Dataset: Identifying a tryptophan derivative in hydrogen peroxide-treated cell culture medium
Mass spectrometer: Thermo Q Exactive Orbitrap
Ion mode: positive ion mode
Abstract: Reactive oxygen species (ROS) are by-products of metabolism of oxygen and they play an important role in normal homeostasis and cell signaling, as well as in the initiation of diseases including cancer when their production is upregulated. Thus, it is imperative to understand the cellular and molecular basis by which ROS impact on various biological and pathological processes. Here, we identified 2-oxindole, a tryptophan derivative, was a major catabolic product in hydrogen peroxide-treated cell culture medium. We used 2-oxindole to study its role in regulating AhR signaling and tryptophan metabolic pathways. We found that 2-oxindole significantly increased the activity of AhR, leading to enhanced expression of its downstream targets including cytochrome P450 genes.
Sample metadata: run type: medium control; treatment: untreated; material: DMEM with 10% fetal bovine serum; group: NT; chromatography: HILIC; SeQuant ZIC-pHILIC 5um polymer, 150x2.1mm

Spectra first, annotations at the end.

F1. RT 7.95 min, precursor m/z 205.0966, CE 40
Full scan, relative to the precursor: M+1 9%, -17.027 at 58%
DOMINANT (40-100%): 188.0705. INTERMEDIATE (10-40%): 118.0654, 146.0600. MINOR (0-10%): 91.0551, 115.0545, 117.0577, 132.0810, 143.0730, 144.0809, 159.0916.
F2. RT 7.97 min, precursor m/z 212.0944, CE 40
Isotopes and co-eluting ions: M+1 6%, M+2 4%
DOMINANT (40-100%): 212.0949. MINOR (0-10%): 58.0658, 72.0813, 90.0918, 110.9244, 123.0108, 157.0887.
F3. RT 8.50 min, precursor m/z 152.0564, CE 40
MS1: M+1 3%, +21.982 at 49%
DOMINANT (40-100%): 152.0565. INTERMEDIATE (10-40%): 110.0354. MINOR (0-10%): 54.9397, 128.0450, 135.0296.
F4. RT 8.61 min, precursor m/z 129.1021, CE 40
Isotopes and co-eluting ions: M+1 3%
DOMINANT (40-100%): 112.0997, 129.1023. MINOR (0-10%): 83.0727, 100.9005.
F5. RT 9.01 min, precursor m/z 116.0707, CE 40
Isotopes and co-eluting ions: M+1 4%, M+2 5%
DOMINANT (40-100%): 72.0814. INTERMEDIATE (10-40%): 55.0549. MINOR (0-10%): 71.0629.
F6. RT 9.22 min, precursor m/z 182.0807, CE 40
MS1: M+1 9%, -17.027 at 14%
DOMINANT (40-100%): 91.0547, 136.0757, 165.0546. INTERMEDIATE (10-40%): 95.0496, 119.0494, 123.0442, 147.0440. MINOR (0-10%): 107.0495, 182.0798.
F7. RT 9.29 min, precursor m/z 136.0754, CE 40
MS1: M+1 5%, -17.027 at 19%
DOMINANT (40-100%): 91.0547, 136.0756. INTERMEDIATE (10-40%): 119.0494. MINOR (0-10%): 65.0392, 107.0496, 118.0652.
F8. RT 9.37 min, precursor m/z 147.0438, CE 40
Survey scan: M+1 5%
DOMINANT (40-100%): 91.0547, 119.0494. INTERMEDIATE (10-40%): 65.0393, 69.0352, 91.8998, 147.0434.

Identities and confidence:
F1 (205.0966): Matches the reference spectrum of Tryptophan. Formula C11H12N2O2, ion [M+H]+, structure NC(Cc1c[nH]c2ccccc12)C(=O)O. Belongs to Organoheterocyclic compounds / Indoles and derivatives.
Assigned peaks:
188.0705 = C11H10NO2+
159.0916 = C10H11N2+ tryptophan immonium
146.0600 = C9H8NO+
144.0809 = C10H10N+
132.0810 = C9H10N+ (*Cc1c[nH]c2ccccc12)
118.0654 = C8H8N+ (*c1c[nH]c2ccccc12)
115.0545 = C9H7+
91.0551 = C7H7+
F2 (212.0944): Ion formula C7H18NO4S+; adduct and structure open. (p = 1.00).
Chance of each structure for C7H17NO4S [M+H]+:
30% C[N+](C)(CCO)CCCS(=O)(=O)[O-]
70% not listed
Assigned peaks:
212.0949 = C7H18NO4S+ (precursor)
123.0108 = C3H7O3S+
90.0918 = C4H12NO+
72.0813 = C4H10N+
58.0658 = C3H8N+
F3 (152.0564): Ion formula C5H6N5O+; adduct and structure open.
Assigned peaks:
152.0565 = C5H6N5O+ (precursor)
135.0296 = C5H3N4O+
110.0354 = C4H4N3O+
F4 (129.1021): Ion formula C6H13N2O+; adduct and structure open.
F5 (116.0707): Ion formula C5H10NO2+; adduct and structure open. (p = 1.00).
Assigned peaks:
72.0814 = C4H10N+
55.0549 = C4H7+
F6 (182.0807): C9H11NO3, seen as [M+H]+. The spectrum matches Tyrosine, NC(Cc1ccc(O)cc1)C(=O)O (MSI level 2). Belongs to Organic acids and derivatives / Carboxylic acids and derivatives.
Assigned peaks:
182.0798 = C9H12NO3+ (precursor)
165.0546 = C9H9O3+
147.0440 = C9H7O2+
136.0757 = C8H10NO+
123.0442 = C7H7O2+
119.0494 = C8H7O+
107.0495 = C7H7O+
95.0496 = C6H7O+
91.0547 = C7H7+
F7 (136.0754): Ion formula C8H10NO+; adduct and structure open. (p = 1.00).
Assigned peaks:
136.0756 = C8H10NO+ (precursor)
119.0494 = C8H7O+
107.0496 = C7H7O+
91.0547 = C7H7+
65.0392 = C5H5+
F8 (147.0438): Ion formula C9H7O2+; adduct and structure open.
Assigned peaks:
147.0434 = C9H7O2+ (precursor)
119.0494 = C8H7O+
91.0547 = C7H7+
65.0393 = C5H5+
